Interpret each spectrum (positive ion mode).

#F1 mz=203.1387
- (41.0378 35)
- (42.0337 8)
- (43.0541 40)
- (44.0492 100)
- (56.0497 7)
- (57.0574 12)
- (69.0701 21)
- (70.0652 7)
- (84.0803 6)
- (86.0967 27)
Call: Ion C9H19N2O3+, likely [M+H]+ of C9H18N2O3; structure open. Class: Carboxylic acids and derivatives. Retention 81 s.
Possible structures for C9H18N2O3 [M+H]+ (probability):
- Leu-ala, CC(C)CC(N)C(=O)NC(C)C(=O)O: 0.12
- H-ile-ala-oh, CCC(C)C(N)C(=O)NC(C)C(=O)O: 0.05
- none of these: 0.83
Peak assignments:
- 41.0378 C3H5+ (C6H14N2O3 lost)
- 42.0337 C2H4N+ (C7H15NO3 lost)
- 43.0541 C3H7+ (C6H12N2O3 lost)
- 44.0492 C2H6N+ (C7H13NO3 lost)
- 56.0497 C3H6N+ (C6H13NO3 lost)
- 69.0701 C5H9+ (C4H10N2O3 lost)
- 70.0652 C4H8N+ (C5H11NO3 lost)
- 84.0803 C5H10N+ (C4H9NO3 lost)
- 86.0967 C5H12N+ (C4H7NO3 lost)

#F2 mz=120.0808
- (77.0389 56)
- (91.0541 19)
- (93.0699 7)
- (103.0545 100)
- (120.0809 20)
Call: Ion formula C8H10N+; adduct and structure open. Retention 92 s.
Peak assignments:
- 77.0389 C6H5+ (C2H5N lost)
- 91.0541 C7H7+ (CH3N lost)
- 93.0699 C7H9+ (HCN lost)
- 103.0545 C8H7+ (NH3 lost)
- 120.0809 C8H10N+ (precursor)

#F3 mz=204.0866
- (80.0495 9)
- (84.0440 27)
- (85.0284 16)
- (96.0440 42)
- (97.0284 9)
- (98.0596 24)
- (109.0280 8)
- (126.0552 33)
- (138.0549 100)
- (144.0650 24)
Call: Ion formula C8H14NO5+; adduct and structure open. Class: Organooxygen compounds. Retention 88 s.
Peak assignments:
- 80.0495 C5H6N+ (C3H8O5 lost)
- 84.0440 C4H6NO+ (C4H8O4 lost)
- 85.0284 C4H5O2+ (C4H9NO3 lost)
- 96.0440 C5H6NO+ (C3H8O4 lost)
- 97.0284 C5H5O2+ (C3H9NO3 lost)
- 98.0596 C5H8NO+ (C3H6O4 lost)
- 109.0280 C6H5O2+ (C2H9NO3 lost)
- 126.0552 C6H8NO2+ (C2H6O3 lost)
- 138.0549 C7H8NO2+ (CH6O3 lost)
- 144.0650 C6H10NO3+ (C2H4O2 lost)

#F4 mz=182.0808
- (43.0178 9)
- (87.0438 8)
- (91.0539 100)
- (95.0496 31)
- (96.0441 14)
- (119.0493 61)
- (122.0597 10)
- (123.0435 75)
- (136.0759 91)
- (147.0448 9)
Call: C9H11NO3, seen as [M+H]+. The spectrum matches Tyrosine, NC(Cc1ccc(O)cc1)C(=O)O (MSI level 2). Retention 78 s.
Peak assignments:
- 91.0539 C7H7+ benzyl/tropylium
- 95.0496 C6H7O+ (*c1ccc(O)cc1)
- 119.0493 C8H7O+ (CH5NO2 lost)
- 123.0435 C7H7O2+ (C2H5NO lost)
- 136.0759 C8H10NO+ tyrosine immonium
- 147.0448 C9H7O2+ (H2O + NH3 lost)

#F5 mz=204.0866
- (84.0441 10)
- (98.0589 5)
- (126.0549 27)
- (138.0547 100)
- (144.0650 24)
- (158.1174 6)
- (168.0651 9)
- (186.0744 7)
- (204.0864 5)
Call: Ion formula C8H14NO5+; adduct and structure open. Class: Organooxygen compounds. Retention 87 s.
Peak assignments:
- 84.0441 C4H6NO+ (C4H8O4 lost)
- 126.0549 C6H8NO2+ (C2H6O3 lost)
- 138.0547 C7H8NO2+ (CH6O3 lost)
- 144.0650 C6H10NO3+ (C2H4O2 lost)
- 168.0651 C8H10NO3+ (2 H2O lost)
- 204.0864 C8H14NO5+ (precursor)

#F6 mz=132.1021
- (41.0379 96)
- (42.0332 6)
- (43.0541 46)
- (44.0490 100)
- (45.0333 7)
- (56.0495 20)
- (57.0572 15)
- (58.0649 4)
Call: Ion C6H14NO2+, likely [M+H]+ of C6H13NO2; structure open. Class: Carboxylic acids and derivatives. Retention 73 s.
Possible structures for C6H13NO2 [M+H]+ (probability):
- Leucine, CC(C)CC(N)C(=O)O: 0.40
- Isoleucine, CCC(C)C(N)C(=O)O: 0.20
- none of these: 0.40
Peak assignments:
- 41.0379 C3H5+ (C3H9NO2 lost)
- 42.0332 C2H4N+ (C4H10O2 lost)
- 43.0541 C3H7+ (C3H7NO2 lost)
- 44.0490 C2H6N+ (C4H8O2 lost)
- 45.0333 C2H5O+ (C4H9NO lost)
- 56.0495 C3H6N+ (C3H8O2 lost)
- 58.0649 C3H8N+ (C3H6O2 lost)

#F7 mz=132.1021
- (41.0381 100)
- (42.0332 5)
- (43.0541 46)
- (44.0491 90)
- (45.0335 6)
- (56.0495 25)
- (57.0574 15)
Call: Ion C6H14NO2+, likely [M+H]+ of C6H13NO2; structure open. Class: Carboxylic acids and derivatives. Retention 74 s.
Possible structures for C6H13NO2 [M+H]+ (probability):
- Leucine, CC(C)CC(N)C(=O)O: 0.40
- Isoleucine, CCC(C)C(N)C(=O)O: 0.20
- none of these: 0.40
Peak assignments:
- 41.0381 C3H5+ (C3H9NO2 lost)
- 42.0332 C2H4N+ (C4H10O2 lost)
- 43.0541 C3H7+ (C3H7NO2 lost)
- 44.0491 C2H6N+ (C4H8O2 lost)
- 45.0335 C2H5O+ (C4H9NO lost)
- 56.0495 C3H6N+ (C3H8O2 lost)

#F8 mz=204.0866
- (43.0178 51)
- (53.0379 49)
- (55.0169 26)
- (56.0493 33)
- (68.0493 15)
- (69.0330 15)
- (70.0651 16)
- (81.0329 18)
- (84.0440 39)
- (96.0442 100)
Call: Ion formula C8H14NO5+; adduct and structure open. Retention 88 s.
Possible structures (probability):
- N-Acetyl-D-Mannosamine, CC(=O)NC(C=O)C(O)C(O)C(O)CO as [M+H-H2O]+: 0.20
- N-acetylglucosamine, CC(=O)NC1C(O)OC(CO)C(O)C1O as [M+H-H2O]+: 0.15
- CC(=O)NC1C2OCC(O2)C(O)C1O as [M+H]+: 0.09
- CC1=NC2C(O1)OC(CO)C(O)C2O as [M+H]+: 0.06
- none of these: 0.50
Peak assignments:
- 43.0178 C2H3O+ (C6H11NO4 lost)
- 53.0379 C4H5+ (C4H9NO5 lost)
- 55.0169 C3H3O+ (C5H11NO4 lost)
- 56.0493 C3H6N+ (C5H8O5 lost)
- 68.0493 C4H6N+ (C4H8O5 lost)
- 69.0330 C4H5O+ (C4H9NO4 lost)
- 70.0651 C4H8N+ (C4H6O5 lost)
- 81.0329 C5H5O+ (C3H9NO4 lost)
- 84.0440 C4H6NO+ (C4H8O4 lost)
- 96.0442 C5H6NO+ (C3H8O4 lost)

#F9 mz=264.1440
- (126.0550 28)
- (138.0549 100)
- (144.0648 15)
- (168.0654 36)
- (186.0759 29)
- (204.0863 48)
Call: Ion C11H22NO6+, likely [M+H]+ of C11H21NO6; structure open. Class: Organooxygen compounds. Retention 88 s.
Possible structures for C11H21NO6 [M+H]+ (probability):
- CC(=O)NC1C(OC(C)C)OC(CO)C(O)C1O: 0.35
- CCCOC1OC(CO)C(O)C(O)C1NC(C)=O: 0.15
- CCCOC1C(O)C(CO)OC(O)C1NC(C)=O: 0.04
- none of these: 0.46
Peak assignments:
- 126.0550 C6H8NO2+ (C5H14O4 lost)
- 138.0549 C7H8NO2+ (C4H14O4 lost)
- 144.0648 C6H10NO3+ (C5H12O3 lost)
- 168.0654 C8H10NO3+ (C3H12O3 lost)
- 186.0759 C8H12NO4+ (C3H10O2 lost)
- 204.0863 C8H14NO5+ (C3H8O lost)

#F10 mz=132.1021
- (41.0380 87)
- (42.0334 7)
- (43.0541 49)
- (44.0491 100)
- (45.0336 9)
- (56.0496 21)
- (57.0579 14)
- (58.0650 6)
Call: Ion C6H14NO2+, likely [M+H]+ of C6H13NO2; structure open. Class: Carboxylic acids and derivatives. Retention 71 s.
Possible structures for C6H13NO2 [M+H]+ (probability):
- Leucine, CC(C)CC(N)C(=O)O: 0.40
- Isoleucine, CCC(C)C(N)C(=O)O: 0.20
- none of these: 0.40
Peak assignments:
- 41.0380 C3H5+ (C3H9NO2 lost)
- 42.0334 C2H4N+ (C4H10O2 lost)
- 43.0541 C3H7+ (C3H7NO2 lost)
- 44.0491 C2H6N+ (C4H8O2 lost)
- 45.0336 C2H5O+ (C4H9NO lost)
- 56.0496 C3H6N+ (C3H8O2 lost)
- 58.0650 C3H8N+ (C3H6O2 lost)

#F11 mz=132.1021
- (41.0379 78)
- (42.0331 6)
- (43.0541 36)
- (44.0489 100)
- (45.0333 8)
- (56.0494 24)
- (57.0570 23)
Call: Ion C6H14NO2+, likely [M+H]+ of C6H13NO2; structure open. Class: Carboxylic acids and derivatives. Retention 76 s.
Possible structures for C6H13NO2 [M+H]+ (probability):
- Leucine, CC(C)CC(N)C(=O)O: 0.40
- Isoleucine, CCC(C)C(N)C(=O)O: 0.20
- none of these: 0.40
Peak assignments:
- 41.0379 C3H5+ (C3H9NO2 lost)
- 42.0331 C2H4N+ (C4H10O2 lost)
- 43.0541 C3H7+ (C3H7NO2 lost)
- 44.0489 C2H6N+ (C4H8O2 lost)
- 45.0333 C2H5O+ (C4H9NO lost)
- 56.0494 C3H6N+ (C3H8O2 lost)

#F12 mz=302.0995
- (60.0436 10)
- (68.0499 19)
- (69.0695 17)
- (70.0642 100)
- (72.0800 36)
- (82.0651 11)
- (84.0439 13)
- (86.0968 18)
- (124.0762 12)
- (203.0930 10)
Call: Ion C11H21KNO6+, likely [M+K]+ of C11H21NO6; structure open. Class: Organooxygen compounds. This ion alone may not settle the call. Retention 90 s.
Peak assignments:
- 60.0436 C2H6NO+
- 68.0499 C4H6N+
- 69.0695 C5H9+
- 70.0642 C4H8N+
- 72.0800 C4H10N+
- 82.0651 C5H8N+
- 84.0439 C4H6NO+
- 86.0968 C5H12N+
- 124.0762 C7H10NO+ (C4H11KO5 lost)

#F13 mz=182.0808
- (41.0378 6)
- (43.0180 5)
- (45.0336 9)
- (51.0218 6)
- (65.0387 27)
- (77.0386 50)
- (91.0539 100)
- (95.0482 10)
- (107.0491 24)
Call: Ion formula C9H12NO3+; adduct and structure open. Retention 78 s.
Peak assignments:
- 41.0378 C3H5+ (C6H7NO3 lost)
- 43.0180 C2H3O+ (C7H9NO2 lost)
- 45.0336 C2H5O+ (C7H7NO2 lost)
- 65.0387 C5H5+ (C4H7NO3 lost)
- 77.0386 C6H5+ (C3H7NO3 lost)
- 91.0539 C7H7+ (C2H5NO3 lost)
- 95.0482 C6H7O+ (C3H5NO2 lost)
- 107.0491 C7H7O+ (C2H5NO2 lost)

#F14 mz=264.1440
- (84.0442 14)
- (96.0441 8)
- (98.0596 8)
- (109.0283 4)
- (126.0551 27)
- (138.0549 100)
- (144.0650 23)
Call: Ion C11H22NO6+, likely [M+H]+ of C11H21NO6; structure open. Retention 91 s.
Possible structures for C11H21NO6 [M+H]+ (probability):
- CC(=O)NC1C(OC(C)C)OC(CO)C(O)C1O: 0.25
- CCCOC1OC(CO)C(O)C(O)C1NC(C)=O: 0.12
- none of these: 0.63
Peak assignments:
- 84.0442 C4H6NO+ (C7H16O5 lost)
- 96.0441 C5H6NO+ (C6H16O5 lost)
- 98.0596 C5H8NO+ (C6H14O5 lost)
- 109.0283 C6H5O2+ (C5H17NO4 lost)
- 126.0551 C6H8NO2+ (C5H14O4 lost)
- 138.0549 C7H8NO2+ (C4H14O4 lost)
- 144.0650 C6H10NO3+ (C5H12O3 lost)

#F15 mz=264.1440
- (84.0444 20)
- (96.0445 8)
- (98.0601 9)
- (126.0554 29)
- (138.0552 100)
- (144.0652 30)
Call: Ion formula C11H22NO6+; adduct and structure open. Class: Organooxygen compounds. Retention 92 s.
Peak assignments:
- 84.0444 C4H6NO+ (C7H16O5 lost)
- 96.0445 C5H6NO+ (C6H16O5 lost)
- 98.0601 C5H8NO+ (C6H14O5 lost)
- 126.0554 C6H8NO2+ (C5H14O4 lost)
- 138.0552 C7H8NO2+ (C4H14O4 lost)
- 144.0652 C6H10NO3+ (C5H12O3 lost)

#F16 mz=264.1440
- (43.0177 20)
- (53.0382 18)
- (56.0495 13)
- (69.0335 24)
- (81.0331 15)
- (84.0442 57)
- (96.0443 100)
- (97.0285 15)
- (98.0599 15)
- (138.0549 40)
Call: Ion C11H22NO6+, likely [M+H]+ of C11H21NO6; structure open. Class: Organooxygen compounds. Retention 89 s.
Possible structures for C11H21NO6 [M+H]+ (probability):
- CC(=O)NC1C(OC(C)C)OC(CO)C(O)C1O: 0.11
- CCCOC1OC(CO)C(O)C(O)C1NC(C)=O: 0.07
- CC(=O)NC1C(O)OC(CO)C(O)C1OC(C)C: 0.04
- none of these: 0.78
Peak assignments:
- 43.0177 C2H3O+
- 53.0382 C4H5+
- 56.0495 C3H6N+
- 69.0335 C4H5O+ (C7H17NO5 lost)
- 81.0331 C5H5O+ (C6H17NO5 lost)
- 84.0442 C4H6NO+ (C7H16O5 lost)
- 96.0443 C5H6NO+ (C6H16O5 lost)
- 97.0285 C5H5O2+ (C6H17NO4 lost)
- 98.0599 C5H8NO+ (C6H14O5 lost)
- 138.0549 C7H8NO2+ (C4H14O4 lost)

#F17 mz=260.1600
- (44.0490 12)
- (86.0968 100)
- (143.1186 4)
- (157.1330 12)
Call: Level 3: related to the [M+H]+ ion of Leu-Glu, CC(C)CC(N)C(=O)NC(CCC(=O)O)C(=O)O, with +HN -O (-0.9840 Da). Ion C11H22N3O4+, neutral C11H21N3O4. The scaffold is a hypothesis. Retention 86 s.
Peak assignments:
- 86.0968 C5H12N+ (C6H10N2O4 lost)
- 143.1186 C7H15N2O+ (C4H7NO3 lost)

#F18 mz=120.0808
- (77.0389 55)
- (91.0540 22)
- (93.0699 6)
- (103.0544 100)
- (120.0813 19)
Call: Ion formula C8H10N+; adduct and structure open. Retention 90 s.
Peak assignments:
- 77.0389 C6H5+ (C2H5N lost)
- 91.0540 C7H7+ (CH3N lost)
- 93.0699 C7H9+ (HCN lost)
- 103.0544 C8H7+ (NH3 lost)
- 120.0813 C8H10N+ (precursor)

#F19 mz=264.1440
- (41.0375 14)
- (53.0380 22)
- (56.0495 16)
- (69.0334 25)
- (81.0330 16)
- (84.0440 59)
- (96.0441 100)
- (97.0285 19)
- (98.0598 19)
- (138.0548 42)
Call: Ion C11H22NO6+, likely [M+H]+ of C11H21NO6; structure open. Class: Organooxygen compounds. Retention 88 s.
Possible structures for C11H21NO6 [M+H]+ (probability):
- CC(=O)NC1C(OC(C)C)OC(CO)C(O)C1O: 0.11
- CCCOC1OC(CO)C(O)C(O)C1NC(C)=O: 0.07
- CC(=O)NC1C(O)OC(CO)C(O)C1OC(C)C: 0.04
- none of these: 0.78
Peak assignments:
- 53.0380 C4H5+
- 56.0495 C3H6N+
- 69.0334 C4H5O+ (C7H17NO5 lost)
- 81.0330 C5H5O+ (C6H17NO5 lost)
- 84.0440 C4H6NO+ (C7H16O5 lost)
- 96.0441 C5H6NO+ (C6H16O5 lost)
- 97.0285 C5H5O2+ (C6H17NO4 lost)
- 98.0598 C5H8NO+ (C6H14O5 lost)
- 138.0548 C7H8NO2+ (C4H14O4 lost)

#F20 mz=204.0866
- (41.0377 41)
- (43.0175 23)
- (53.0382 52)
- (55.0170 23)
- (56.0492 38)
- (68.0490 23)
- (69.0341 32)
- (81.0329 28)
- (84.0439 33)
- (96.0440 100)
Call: Ion formula C8H14NO5+; adduct and structure open. Retention 91 s.
Peak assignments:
- 41.0377 C3H5+ (C5H9NO5 lost)
- 43.0175 C2H3O+ (C6H11NO4 lost)
- 53.0382 C4H5+ (C4H9NO5 lost)
- 55.0170 C3H3O+ (C5H11NO4 lost)
- 56.0492 C3H6N+ (C5H8O5 lost)
- 68.0490 C4H6N+ (C4H8O5 lost)
- 69.0341 C4H5O+ (C4H9NO4 lost)
- 81.0329 C5H5O+ (C3H9NO4 lost)
- 84.0439 C4H6NO+ (C4H8O4 lost)
- 96.0440 C5H6NO+ (C3H8O4 lost)

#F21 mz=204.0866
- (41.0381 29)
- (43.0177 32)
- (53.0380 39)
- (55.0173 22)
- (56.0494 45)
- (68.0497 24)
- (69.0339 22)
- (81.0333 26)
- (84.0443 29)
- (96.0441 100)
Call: Ion formula C8H14NO5+; adduct and structure open. Retention 89 s.
Peak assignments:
- 41.0381 C3H5+ (C5H9NO5 lost)
- 43.0177 C2H3O+ (C6H11NO4 lost)
- 53.0380 C4H5+ (C4H9NO5 lost)
- 55.0173 C3H3O+ (C5H11NO4 lost)
- 56.0494 C3H6N+ (C5H8O5 lost)
- 68.0497 C4H6N+ (C4H8O5 lost)
- 69.0339 C4H5O+ (C4H9NO4 lost)
- 81.0333 C5H5O+ (C3H9NO4 lost)
- 84.0443 C4H6NO+ (C4H8O4 lost)
- 96.0441 C5H6NO+ (C3H8O4 lost)

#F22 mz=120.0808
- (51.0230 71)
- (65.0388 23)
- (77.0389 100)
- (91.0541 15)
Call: Ion formula C8H10N+; adduct and structure open. Class: Benzene and substituted derivatives. Retention 92 s.
Peak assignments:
- 51.0230 C4H3+ (C4H7N lost)
- 65.0388 C5H5+ (C3H5N lost)
- 77.0389 C6H5+ (C2H5N lost)
- 91.0541 C7H7+ (CH3N lost)

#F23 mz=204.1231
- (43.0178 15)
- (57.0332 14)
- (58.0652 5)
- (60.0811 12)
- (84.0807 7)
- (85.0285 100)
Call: [M+H]+ of Acetylcarnitine (C9H17NO4); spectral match. CC(=O)OC(CC(=O)[O-])C[N+](C)(C)C In shorthand, CAR 2:0. Retention 75 s.
Peak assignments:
- 43.0178 C2H3O+ (C7H15NO3 lost)
- 57.0332 C3H5O+ (C6H13NO3 lost)
- 58.0652 C3H8N+ dimethyliminium
- 60.0811 C3H10N+ protonated trimethylamine
- 84.0807 C5H10N+ (C4H8O4 lost)
- 85.0285 C4H5O2+ acylcarnitine marker

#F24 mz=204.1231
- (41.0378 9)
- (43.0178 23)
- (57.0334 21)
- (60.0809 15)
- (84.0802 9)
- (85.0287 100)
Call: Level 2: Acetylcarnitine | C9H17NO4 | [M+H]+ | CC(=O)OC(CC(=O)[O-])C[N+](C)(C)C In shorthand, CAR 2:0. Retention 78 s.
Peak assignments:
- 41.0378 C3H5+ (C6H13NO4 lost)
- 43.0178 C2H3O+ (C7H15NO3 lost)
- 57.0334 C3H5O+ (C6H13NO3 lost)
- 60.0809 C3H10N+ protonated trimethylamine
- 84.0802 C5H10N+ (C4H8O4 lost)
- 85.0287 C4H5O2+ acylcarnitine marker

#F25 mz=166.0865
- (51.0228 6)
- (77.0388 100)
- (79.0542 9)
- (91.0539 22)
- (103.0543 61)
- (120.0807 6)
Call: [M+H]+ of Phenylalanine (C9H11NO2); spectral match. C(=O)(O)C(N)Cc1ccccc1. Belongs to Organic acids and derivatives / Carboxylic acids and derivatives. Retention 88 s.
Peak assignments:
- 51.0228 C4H3+ (C5H9NO2 lost)
- 77.0388 C6H5+ phenyl
- 79.0542 C6H7+ (*c1ccccc1)
- 91.0539 C7H7+ benzyl/tropylium
- 103.0543 C8H7+ (CH5NO2 lost)
- 120.0807 C8H10N+ phenylalanine immonium

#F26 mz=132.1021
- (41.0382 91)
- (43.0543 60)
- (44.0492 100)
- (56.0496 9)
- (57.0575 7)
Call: Level 3: C6H13NO2 | [M+H]+ | Leucine or isomer | CC(C)CC(N)C(=O)O Could also be Norleucine (CCCCC(N)C(=O)O). Retention 79 s.
Peak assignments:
- 41.0382 C3H5+ (C3H9NO2 lost)
- 43.0543 C3H7+ (C3H7NO2 lost)
- 44.0492 C2H6N+ (C4H8O2 lost)

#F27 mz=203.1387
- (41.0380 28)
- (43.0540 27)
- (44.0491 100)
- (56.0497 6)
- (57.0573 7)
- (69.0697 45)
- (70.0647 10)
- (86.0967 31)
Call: Ion C9H19N2O3+, likely [M+H]+ of C9H18N2O3; structure open. Class: Carboxylic acids and derivatives. Retention 80 s.
Possible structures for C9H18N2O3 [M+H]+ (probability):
- Leu-ala, CC(C)CC(N)C(=O)NC(C)C(=O)O: 0.12
- H-ile-ala-oh, CCC(C)C(N)C(=O)NC(C)C(=O)O: 0.05
- none of these: 0.83
Peak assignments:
- 41.0380 C3H5+ (C6H14N2O3 lost)
- 43.0540 C3H7+ (C6H12N2O3 lost)
- 44.0491 C2H6N+ (C7H13NO3 lost)
- 56.0497 C3H6N+ (C6H13NO3 lost)
- 69.0697 C5H9+ (C4H10N2O3 lost)
- 70.0647 C4H8N+ (C5H11NO3 lost)
- 86.0967 C5H12N+ (C4H7NO3 lost)

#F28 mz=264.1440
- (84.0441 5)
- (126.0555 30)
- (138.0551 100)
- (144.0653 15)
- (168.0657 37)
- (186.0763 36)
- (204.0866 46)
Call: Ion C11H22NO6+, likely [M+H]+ of C11H21NO6; structure open. Class: Organooxygen compounds. Retention 92 s.
Possible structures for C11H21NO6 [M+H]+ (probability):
- CC(=O)NC1C(OC(C)C)OC(CO)C(O)C1O: 0.35
- CCCOC1OC(CO)C(O)C(O)C1NC(C)=O: 0.15
- CCCOC1C(O)C(CO)OC(O)C1NC(C)=O: 0.04
- none of these: 0.46
Peak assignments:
- 84.0441 C4H6NO+ (C7H16O5 lost)
- 126.0555 C6H8NO2+ (C5H14O4 lost)
- 138.0551 C7H8NO2+ (C4H14O4 lost)
- 144.0653 C6H10NO3+ (C5H12O3 lost)
- 168.0657 C8H10NO3+ (C3H12O3 lost)
- 186.0763 C8H12NO4+ (C3H10O2 lost)
- 204.0866 C8H14NO5+ (C3H8O lost)

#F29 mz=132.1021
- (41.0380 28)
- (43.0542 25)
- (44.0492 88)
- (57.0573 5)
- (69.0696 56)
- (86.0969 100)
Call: Tentative: Isoleucine (C6H13NO2, [M+H]+), CCC(C)C(N)C(=O)O, or a close isomer. Could also be Leucine (CC(C)CC(N)C(=O)O). Retention 77 s.
Peak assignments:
- 41.0380 C3H5+ (C3H9NO2 lost)
- 44.0492 C2H6N+ (C4H8O2 lost)
- 69.0696 C5H9+ (CH5NO2 lost)
- 86.0969 C5H12N+ (CH2O2 lost)

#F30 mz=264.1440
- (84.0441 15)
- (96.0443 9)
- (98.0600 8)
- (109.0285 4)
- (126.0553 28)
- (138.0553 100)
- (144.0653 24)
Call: Ion formula C11H22NO6+; adduct and structure open. Class: Organooxygen compounds. Retention 89 s.
Peak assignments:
- 84.0441 C4H6NO+ (C7H16O5 lost)
- 96.0443 C5H6NO+ (C6H16O5 lost)
- 98.0600 C5H8NO+ (C6H14O5 lost)
- 109.0285 C6H5O2+ (C5H17NO4 lost)
- 126.0553 C6H8NO2+ (C5H14O4 lost)
- 138.0553 C7H8NO2+ (C4H14O4 lost)
- 144.0653 C6H10NO3+ (C5H12O3 lost)

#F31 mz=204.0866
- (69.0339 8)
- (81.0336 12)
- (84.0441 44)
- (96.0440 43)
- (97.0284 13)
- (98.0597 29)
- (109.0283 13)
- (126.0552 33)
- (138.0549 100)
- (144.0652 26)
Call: Ion formula C8H14NO5+; adduct and structure open. Retention 89 s.
Peak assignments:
- 69.0339 C4H5O+ (C4H9NO4 lost)
- 81.0336 C5H5O+ (C3H9NO4 lost)
- 84.0441 C4H6NO+ (C4H8O4 lost)
- 96.0440 C5H6NO+ (C3H8O4 lost)
- 97.0284 C5H5O2+ (C3H9NO3 lost)
- 98.0597 C5H8NO+ (C3H6O4 lost)
- 109.0283 C6H5O2+ (C2H9NO3 lost)
- 126.0552 C6H8NO2+ (C2H6O3 lost)
- 138.0549 C7H8NO2+ (CH6O3 lost)
- 144.0652 C6H10NO3+ (C2H4O2 lost)

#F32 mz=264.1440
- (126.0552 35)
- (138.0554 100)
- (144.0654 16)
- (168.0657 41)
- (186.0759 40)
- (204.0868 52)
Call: Ion C11H22NO6+, likely [M+H]+ of C11H21NO6; structure open. Class: Organooxygen compounds. Retention 89 s.
Possible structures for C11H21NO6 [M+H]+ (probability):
- CC(=O)NC1C(OC(C)C)OC(CO)C(O)C1O: 0.35
- CCCOC1OC(CO)C(O)C(O)C1NC(C)=O: 0.15
- CCCOC1C(O)C(CO)OC(O)C1NC(C)=O: 0.04
- none of these: 0.46
Peak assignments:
- 126.0552 C6H8NO2+ (C5H14O4 lost)
- 138.0554 C7H8NO2+ (C4H14O4 lost)
- 144.0654 C6H10NO3+ (C5H12O3 lost)
- 168.0657 C8H10NO3+ (C3H12O3 lost)
- 186.0759 C8H12NO4+ (C3H10O2 lost)
- 204.0868 C8H14NO5+ (C3H8O lost)

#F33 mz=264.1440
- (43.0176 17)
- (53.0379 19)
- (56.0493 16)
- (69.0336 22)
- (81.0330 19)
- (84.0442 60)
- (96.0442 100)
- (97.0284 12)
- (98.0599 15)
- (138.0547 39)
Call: Ion C11H22NO6+, likely [M+H]+ of C11H21NO6; structure open. Class: Organooxygen compounds. Retention 91 s.
Possible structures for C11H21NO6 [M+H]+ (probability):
- CC(=O)NC1C(OC(C)C)OC(CO)C(O)C1O: 0.11
- CCCOC1OC(CO)C(O)C(O)C1NC(C)=O: 0.07
- CC(=O)NC1C(O)OC(CO)C(O)C1OC(C)C: 0.04
- none of these: 0.78
Peak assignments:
- 43.0176 C2H3O+
- 53.0379 C4H5+
- 56.0493 C3H6N+
- 69.0336 C4H5O+ (C7H17NO5 lost)
- 81.0330 C5H5O+ (C6H17NO5 lost)
- 84.0442 C4H6NO+ (C7H16O5 lost)
- 96.0442 C5H6NO+ (C6H16O5 lost)
- 97.0284 C5H5O2+ (C6H17NO4 lost)
- 98.0599 C5H8NO+ (C6H14O5 lost)
- 138.0547 C7H8NO2+ (C4H14O4 lost)

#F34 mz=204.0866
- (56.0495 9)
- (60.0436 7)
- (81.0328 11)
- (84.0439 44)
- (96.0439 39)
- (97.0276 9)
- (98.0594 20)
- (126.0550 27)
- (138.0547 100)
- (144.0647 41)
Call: Ion formula C8H14NO5+; adduct and structure open. Class: Organooxygen compounds. Retention 91 s.
Peak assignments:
- 56.0495 C3H6N+ (C5H8O5 lost)
- 60.0436 C2H6NO+ (C6H8O4 lost)
- 81.0328 C5H5O+ (C3H9NO4 lost)
- 84.0439 C4H6NO+ (C4H8O4 lost)
- 96.0439 C5H6NO+ (C3H8O4 lost)
- 97.0276 C5H5O2+ (C3H9NO3 lost)
- 98.0594 C5H8NO+ (C3H6O4 lost)
- 126.0550 C6H8NO2+ (C2H6O3 lost)
- 138.0547 C7H8NO2+ (CH6O3 lost)
- 144.0647 C6H10NO3+ (C2H4O2 lost)

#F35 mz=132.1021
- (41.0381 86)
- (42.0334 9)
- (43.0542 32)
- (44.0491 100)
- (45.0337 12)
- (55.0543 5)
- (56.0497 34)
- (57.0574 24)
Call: Ion C6H14NO2+, likely [M+H]+ of C6H13NO2; structure open. Class: Carboxylic acids and derivatives. Retention 77 s.
Possible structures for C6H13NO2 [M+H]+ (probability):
- Leucine, CC(C)CC(N)C(=O)O: 0.40
- Isoleucine, CCC(C)C(N)C(=O)O: 0.20
- none of these: 0.40
Peak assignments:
- 41.0381 C3H5+ (C3H9NO2 lost)
- 42.0334 C2H4N+ (C4H10O2 lost)
- 43.0542 C3H7+ (C3H7NO2 lost)
- 44.0491 C2H6N+ (C4H8O2 lost)
- 45.0337 C2H5O+ (C4H9NO lost)
- 55.0543 C4H7+ (C2H7NO2 lost)
- 56.0497 C3H6N+ (C3H8O2 lost)

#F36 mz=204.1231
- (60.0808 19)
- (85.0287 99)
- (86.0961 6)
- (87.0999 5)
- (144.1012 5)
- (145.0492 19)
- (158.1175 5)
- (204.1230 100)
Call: Ion formula C9H18NO4+; adduct and structure open. Class: Carboxylic acids and derivatives. Retention 78 s.
Peak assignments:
- 60.0808 C3H10N+ (C6H8O4 lost)
- 85.0287 C4H5O2+ (C5H13NO2 lost)
- 86.0961 C5H12N+ (C4H6O4 lost)
- 144.1012 C7H14NO2+ (C2H4O2 lost)
- 145.0492 C6H9O4+ (C3H9N lost)
- 158.1175 C8H16NO2+ (CH2O2 lost)
- 204.1230 C9H18NO4+ (precursor)

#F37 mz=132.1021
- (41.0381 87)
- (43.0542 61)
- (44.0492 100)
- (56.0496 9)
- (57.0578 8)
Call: Level 3: C6H13NO2 | [M+H]+ | Leucine or isomer | O=C(O)C(N)CC(C)C The spectrum does not separate it from Norleucine (CCCCC(N)C(=O)O). Retention 80 s.
Peak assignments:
- 41.0381 C3H5+ (C3H9NO2 lost)
- 43.0542 C3H7+ (C3H7NO2 lost)
- 44.0492 C2H6N+ (C4H8O2 lost)

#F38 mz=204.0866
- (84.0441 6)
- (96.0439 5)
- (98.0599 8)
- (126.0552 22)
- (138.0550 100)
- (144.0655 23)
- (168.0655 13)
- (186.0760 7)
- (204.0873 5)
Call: Ion formula C8H14NO5+; adduct and structure open. Class: Organooxygen compounds. Retention 89 s.
Peak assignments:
- 84.0441 C4H6NO+ (C4H8O4 lost)
- 96.0439 C5H6NO+ (C3H8O4 lost)
- 98.0599 C5H8NO+ (C3H6O4 lost)
- 126.0552 C6H8NO2+ (C2H6O3 lost)
- 138.0550 C7H8NO2+ (CH6O3 lost)
- 144.0655 C6H10NO3+ (C2H4O2 lost)
- 168.0655 C8H10NO3+ (2 H2O lost)
- 186.0760 C8H12NO4+ (H2O lost)
- 204.0873 C8H14NO5+ (precursor)

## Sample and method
Species: Penicillium atrosanguineum
Acquired on: 6545 Q-TOF LC/MS
Preparation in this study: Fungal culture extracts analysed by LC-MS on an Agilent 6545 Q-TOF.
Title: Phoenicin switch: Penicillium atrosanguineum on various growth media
